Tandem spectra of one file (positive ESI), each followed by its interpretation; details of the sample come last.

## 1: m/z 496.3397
496.3341:8 478.3291:6[C24H49NO6P+ loss of H2O] 343.1418:40 342.1485:20 341.1464:39 339.1295:7 325.1304:7 324.1389:4 323.1373:8 278.2191:6 277.2160:25 275.2007:5 259.2054:11[C18H27O+] 241.1946:4 217.1947:5[C16H25+] 207.1379:5[C13H19O2+] 193.1225:6[C12H17O2+] 185.0766:4 184.0733:100[C5H15NO4P+] 179.1068:4[C11H15O2+] 175.1483:8[C13H19+] 175.1117:5[C12H15O+] 165.0910:4 163.1486:4[C12H19+] 161.0959:5[C11H13O+] 149.1328:4 149.0958:4[C10H13O+] 147.0801:4[C10H11O+] 121.1015:4 104.1073:79[C5H14NO+] 95.0859:4[C7H11+] 93.0702:6[C7H9+] 89.0602:4 86.0969:8[C5H12N+] 81.0704:5[C6H9+] 69.0706:4
Identity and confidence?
LPC 16:0, C24H50NO7P, [M+H]+; lysophosphatidylcholine by its class-specific fragments. The spectrum gives chain length, not branching or attachment site. Elutes at 1587 s.

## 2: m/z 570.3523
512.2816:3 511.2788:20[C25H45NaO7P+ loss of C3H9N] 387.2865:5[C23H40NaO3+] 366.3087:4 365.3045:37 343.1421:6 341.1451:7 335.1891:32 317.1780:42 317.1450:4 277.2162:3 146.9816:100[C2H5NaO4P+] 133.0861:2 109.1019:2 104.1075:4 97.1016:2 95.0858:4[C7H11+] 89.0602:3 86.0969:22[C5H12N+] 83.0859:2 81.0704:3 69.0705:2 59.0499:2
Identity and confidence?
Ion C28H54NNaO7P+, likely [M+Na]+ of C28H54NO7P; structure open. Class: Glycerophospholipids. (p = 0.91). Elutes at 1594 s.

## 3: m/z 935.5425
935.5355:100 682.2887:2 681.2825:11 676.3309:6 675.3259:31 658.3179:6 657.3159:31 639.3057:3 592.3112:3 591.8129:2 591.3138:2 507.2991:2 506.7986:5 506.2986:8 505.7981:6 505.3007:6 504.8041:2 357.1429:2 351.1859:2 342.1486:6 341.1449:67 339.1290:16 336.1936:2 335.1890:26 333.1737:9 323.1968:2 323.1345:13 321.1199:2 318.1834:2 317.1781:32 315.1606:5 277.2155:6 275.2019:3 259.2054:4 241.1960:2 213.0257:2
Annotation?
Unassigned. Elutes at 1594 s.

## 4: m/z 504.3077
491.0770:7 403.2296:9 364.2921:12 363.2890:100[C23H39O3+] 345.1425:6 343.1421:9 341.1474:14 333.1501:6 332.2941:13 319.1425:14 317.1451:12 311.2577:17[C19H35O3+] 271.2422:9[C20H31+] 205.1951:6[C15H25+] 195.0030:39 135.1166:14[C10H15+] 133.1012:6[C10H13+] 131.0857:6[C10H11+] 129.0546:6[C6H9O3+] 121.1014:14[C9H13+] 119.0858:6[C9H11+] 109.1016:12[C8H13+] 107.0859:12[C8H11+] 105.0704:7[C8H9+] 95.0859:18[C7H11+] 93.0703:16[C7H9+] 86.0968:10 83.0861:7[C6H11+] 81.0705:20[C6H9+] 79.0548:7[C6H7+] 69.0706:9[C5H9+] 67.0549:14[C5H7+] 62.0608:30[C2H8NO+] 59.0499:17[C3H7O+] 57.0706:9[C4H9+] 57.0342:7[C3H5O+]
What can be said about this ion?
Lipid: LPE 20:3 (C25H46NO7P, [M+H]+). Elutes at 1596 s.

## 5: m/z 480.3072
427.2109:2 340.2923:6 339.2888:44 245.0525:4 243.0561:5 225.0462:3 184.0730:14[C5H15NO4P+] 168.0784:5[C5H15NO3P+] 124.9999:3 111.1172:2 109.1014:3 105.1106:3 104.1072:100[C5H14NO+] 97.1015:5[C7H13+] 95.0858:4 86.0969:7[C5H12N+] 83.0860:5[C6H11+] 81.0703:4 71.0858:2 69.0704:5[C5H9+] 62.0608:2 60.0815:3 57.0706:4
Annotation?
The ion is C23H47NO7P+. Class: Glycerophospholipids. (p = 1.00). Elutes at 1600 s.

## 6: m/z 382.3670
382.3681:7[C24H48NO2+ precursor] 365.3612:13 364.3570:100[C24H46NO+ loss of H2O] 346.3474:16[C24H44N+ loss of 2 H2O] 334.3476:7[C23H44N+ loss of CH4O2] 321.1401:6 319.1263:3 311.1886:17 304.1490:3 293.1780:5 266.0947:3 252.0811:7 238.0659:7 213.9562:7 142.9384:11 135.1170:6[C10H15+] 123.1167:8[C9H15+] 121.1015:11[C9H13+] 115.0756:9[C6H11O2+] 109.1014:11[C8H13+] 107.0858:6[C8H11+] 107.0704:2 101.0600:15[C5H9O2+] 97.1016:8[C7H13+] 95.0858:20[C7H11+] 93.0705:5[C7H9+] 89.0600:3 83.0860:12[C6H11+] 81.0704:15[C6H9+] 71.0862:8[C5H11+] 69.0707:12[C5H9+] 67.0549:16[C5H7+] 60.0452:91[C2H6NO+] 59.0499:13[C3H7O+] 57.0706:9[C4H9+] 55.0549:2
What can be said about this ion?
Ion C24H48NO2+, likely [M+H]+ of C24H47NO2; structure open. (p = 0.77). Elutes at 1611 s.

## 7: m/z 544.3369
486.2678:12 485.2636:100[C23H43NaO7P+ loss of C3H9N] 441.2392:3[C21H39NaO6P+] 339.2889:12 335.1560:3 317.1453:6 315.1309:3 146.9817:33[C2H5NaO4P+] 105.1105:2 104.1073:98[C5H14NO+] 86.0969:19[C5H12N+]
Identity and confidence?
Lipid LPC 18:1 (C26H52NO7P, [M+Na]+), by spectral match. Class: lysophosphatidylcholine. Elutes at 1615 s.

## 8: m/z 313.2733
313.2738:100[C19H37O3+ precursor] 298.8713:13 282.2798:3 280.8625:3 268.2633:38 257.2471:13[C16H33O2+ loss of C3H4O] 254.8817:12 249.1855:3 239.2371:5[C16H31O+ loss of C3H6O2] 227.0489:3 215.0376:3 205.0164:5 191.0011:13 187.0065:4 183.0478:3 176.9853:9 169.0316:6 159.0121:3 155.0163:3 137.1329:4[C10H17+] 123.1169:12[C9H15+] 111.1170:5[C8H15+] 109.1014:19[C8H13+] 103.0758:6[C5H11O2+] 97.1014:13[C7H13+] 95.0859:38[C7H11+] 89.0602:6 85.1016:44[C6H13+] 83.0860:22[C6H11+] 81.0704:23[C6H9+] 71.0861:61[C5H11+] 69.0705:14[C5H9+] 67.0549:10[C5H7+] 57.0707:69[C4H9+] 57.0343:20[C3H5O+] 55.0551:5[C4H7+]
Which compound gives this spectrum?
The ion is C19H37O3+. Class: Glycerolipids. May be an in-source fragment. (p = 1.00). Elutes at 1627 s.

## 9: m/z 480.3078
478.1955:10 355.1961:4 340.2923:13 339.2891:100[C21H39O3+] 308.2945:9[C20H38NO+] 265.2522:4[C18H33O+] 247.2424:2 245.0524:5 243.0572:4 225.0461:3 184.0733:13[C5H15NO4P+] 168.0783:3 155.0102:6[C3H8O5P+] 149.1322:3 135.1166:4 124.9995:3 123.1168:3 121.1014:5[C9H13+] 111.1170:3 109.1015:6[C8H13+] 104.1073:77[C5H14NO+] 97.1015:5[C7H13+] 95.0859:9[C7H11+] 86.0968:7[C5H12N+] 83.0860:6[C6H11+] 81.0704:8[C6H9+] 71.0859:2 69.0704:6[C5H9+] 67.0549:4 62.0607:19[C2H8NO+] 60.0814:2 57.0705:5[C4H9+]
Best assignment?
The ion is C23H47NO7P+. Class: Glycerophospholipids. (p = 1.00). Elutes at 1629 s.

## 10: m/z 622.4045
369.2085:9 185.0763:2 184.0733:100[C5H15NO4P+] 104.1074:10[C5H14NO+] 86.0970:5[C5H12N+]
Which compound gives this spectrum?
Ion C31H61NO9P+, likely [M]+ of C31H61NO9P; structure open. Class: Glycerophospholipids. (p = 0.93). Elutes at 1658 s.

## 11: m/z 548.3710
329.1997:3 312.1923:4 311.1892:16 293.1780:5 185.0769:2 184.0733:100[C5H15NO4P+] 104.1074:14[C5H14NO+] 86.0969:5[C5H12N+]
What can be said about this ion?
LPC 20:2, C28H54NO7P, [M+H]+; lysophosphatidylcholine by its class-specific fragments. Double-bond position and branching are not determined. Elutes at 1673 s.

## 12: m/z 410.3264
383.2116:7 311.1898:6 301.2530:16[C21H33O+] 283.2424:15[C21H31+] 217.1948:12[C16H25+] 185.1322:13[C14H17+] 171.1170:14[C13H15+] 157.1007:11[C12H13+] 147.1170:7[C11H15+] 145.1012:6[C11H13+] 135.1172:13[C10H15+] 133.1013:19[C10H13+] 133.0860:7 131.0853:13[C10H11+] 123.1170:7[C9H15+] 121.1013:19[C9H13+] 119.0855:16[C9H11+] 109.1014:19[C8H13+] 107.0859:7[C8H11+] 105.0701:16[C8H9+] 104.1070:13 102.0635:14 101.0601:100[C5H9O2+] 97.1014:13[C7H13+] 95.0859:31[C7H11+] 93.0704:17[C7H9+] 89.0602:22 85.1017:6[C6H13+] 83.0861:13[C6H11+] 81.0707:28[C6H9+] 71.0861:16[C5H11+] 69.0705:23[C5H9+] 67.0548:19[C5H7+] 66.9796:19 59.0498:18[C3H7O+] 57.0707:30[C4H9+]
Identity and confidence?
Ion C24H44NO4+, likely [M+NH4]+ of C24H40O4; structure open. (p = 0.92). Elutes at 1684 s.

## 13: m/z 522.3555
522.3578:3[C26H53NO7P+ precursor] 504.3439:5 442.3580:11 441.3550:5 185.0770:3 184.0733:100[C5H15NO4P+] 104.1074:63[C5H14NO+] 86.0970:8[C5H12N+] 60.0815:3
What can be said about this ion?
Level 3: LPC 18:1 | C26H52NO7P | [M+H]+. Elutes at 1686 s.

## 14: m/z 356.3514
356.3514:7[C22H46NO2+ precursor] 339.3446:11 338.3413:100[C22H44NO+ loss of H2O] 337.3288:11 321.1426:4 320.3309:15[C22H42N+ loss of 2 H2O] 311.1884:7 308.3303:7 300.8684:5 296.2945:84[C19H38NO+ loss of C3H8O] 296.2202:6 294.3151:5[C20H40N+ loss of C2H6O2] 286.0092:7 184.0728:4 135.1169:8[C10H15+] 123.1169:8[C9H15+] 121.1012:10[C9H13+] 109.1015:17[C8H13+] 107.0854:4[C8H11+] 104.1073:21[C5H14NO+] 97.1018:12[C7H13+] 95.0859:19[C7H11+] 93.0701:5[C7H9+] 91.0580:14 86.0967:4[C5H12N+] 85.1017:5[C6H13+] 83.0861:13[C6H11+] 81.0704:18[C6H9+] 79.0547:3 73.0471:4 71.0861:8[C5H11+] 69.0705:17[C5H9+] 67.0548:11[C5H7+] 60.0452:90[C2H6NO+] 57.0706:14[C4H9+] 55.0549:5[C4H7+]
What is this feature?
Ion C22H46NO2+, likely [M+H]+ of C22H45NO2; structure open. (p = 0.98). Elutes at 1707 s.

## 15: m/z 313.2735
313.2729:100[C19H37O3+ precursor] 298.8717:19 280.8618:4 268.2634:14 257.2473:14[C16H33O2+ loss of C3H4O] 254.8818:22 239.2369:7[C16H31O+ loss of C3H6O2] 236.8711:3 174.8708:2 151.1478:2 137.1326:5[C10H17+] 123.1169:10[C9H15+] 117.0908:2 111.1171:4[C8H15+] 109.1015:21[C8H13+] 103.0757:6[C5H11O2+] 99.1171:2 97.1016:12[C7H13+] 95.0859:42[C7H11+] 89.0602:6 85.1017:42[C6H13+] 83.0860:23[C6H11+] 81.0704:25[C6H9+] 71.0861:64[C5H11+] 69.0705:15[C5H9+] 67.0549:11[C5H7+] 58.0738:2 57.0706:76[C4H9+] 57.0343:24[C3H5O+] 55.0549:5[C4H7+]
Identity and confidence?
The ion is C19H37O3+. Class: Glycerolipids. (p = 1.00). Elutes at 1708 s.

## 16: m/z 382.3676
369.2115:27 368.2163:8 365.3612:10 364.3569:100[C24H46NO+ loss of H2O] 346.3455:10 342.7963:5 334.3456:14 303.1306:6 290.2558:12 289.2523:8 274.8722:19 272.2455:10 271.2424:7 149.1327:5[C11H17+] 144.9976:6 135.1170:9[C10H15+] 133.1013:5[C10H13+] 131.0856:5[C10H11+] 123.1173:7[C9H15+] 121.1015:12[C9H13+] 115.0758:6[C6H11O2+] 109.1015:13[C8H13+] 107.0860:9[C8H11+] 104.1074:6[C5H14NO+] 101.0600:11[C5H9O2+] 97.1017:8[C7H13+] 95.0860:24[C7H11+] 93.0702:9[C7H9+] 85.1018:5[C6H13+] 83.0861:11[C6H11+] 81.0704:15[C6H9+] 71.0862:8[C5H11+] 69.0706:13[C5H9+] 67.0549:12[C5H7+] 59.0499:9[C3H7O+] 57.0706:16[C4H9+]
Best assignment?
Ion C24H48NO2+, likely [M+H]+ of C24H47NO2; structure open. (p = 0.95). Elutes at 1724 s.

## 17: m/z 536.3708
518.3630:5[C27H53NO6P+ loss of H2O] 457.3471:4 344.9767:4 312.1930:5 311.1894:17 299.0622:15 293.1794:5 184.0734:100[C5H15NO4P+] 167.0557:6 104.1074:65[C5H14NO+] 86.0970:9[C5H12N+] 66.9753:4 66.9715:4 60.0816:4[C3H10N+]
What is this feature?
[M+H]+ of LPC 19:1, C27H54NO7P (rule-based lipid annotation). The chain is known only by its carbons and double bonds. Elutes at 1725 s.

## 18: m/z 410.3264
383.2130:50 365.2037:37 301.2508:27 283.2413:34 217.1948:38[C16H25+] 203.1799:16[C15H23+] 189.1639:18[C14H21+] 186.9943:18 185.1324:34[C14H17+] 171.1168:33[C13H15+] 161.1327:21[C12H17+] 157.1016:21[C12H13+] 147.1166:22[C11H15+] 145.1013:20[C11H13+] 135.1171:22[C10H15+] 133.1013:43[C10H13+] 131.0857:28[C10H11+] 123.1169:19[C9H15+] 121.1012:50[C9H13+] 119.0857:36[C9H11+] 109.1015:27[C8H13+] 107.0858:18[C8H11+] 105.0702:27[C8H9+] 104.1075:17 101.0600:100[C5H9O2+] 95.0860:44[C7H11+] 93.0703:23[C7H9+] 91.0546:23[C7H7+] 89.0601:17 83.0860:22[C6H11+] 81.0704:43[C6H9+] 71.0861:20[C5H11+] 69.0707:29[C5H9+] 67.0550:32[C5H7+] 59.0500:26[C3H7O+] 57.0707:41[C4H9+]
Best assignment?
Ion C24H44NO4+, likely [M+NH4]+ of C24H40O4; structure open. (p = 0.94). Elutes at 1753 s.

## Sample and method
Sample origin: Bathymodiolus azoricus
Instrument: Q Exactive
Preparation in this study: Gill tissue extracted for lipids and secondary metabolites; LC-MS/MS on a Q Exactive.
Material: gill tissue
Dataset: Bathymodiolus comp
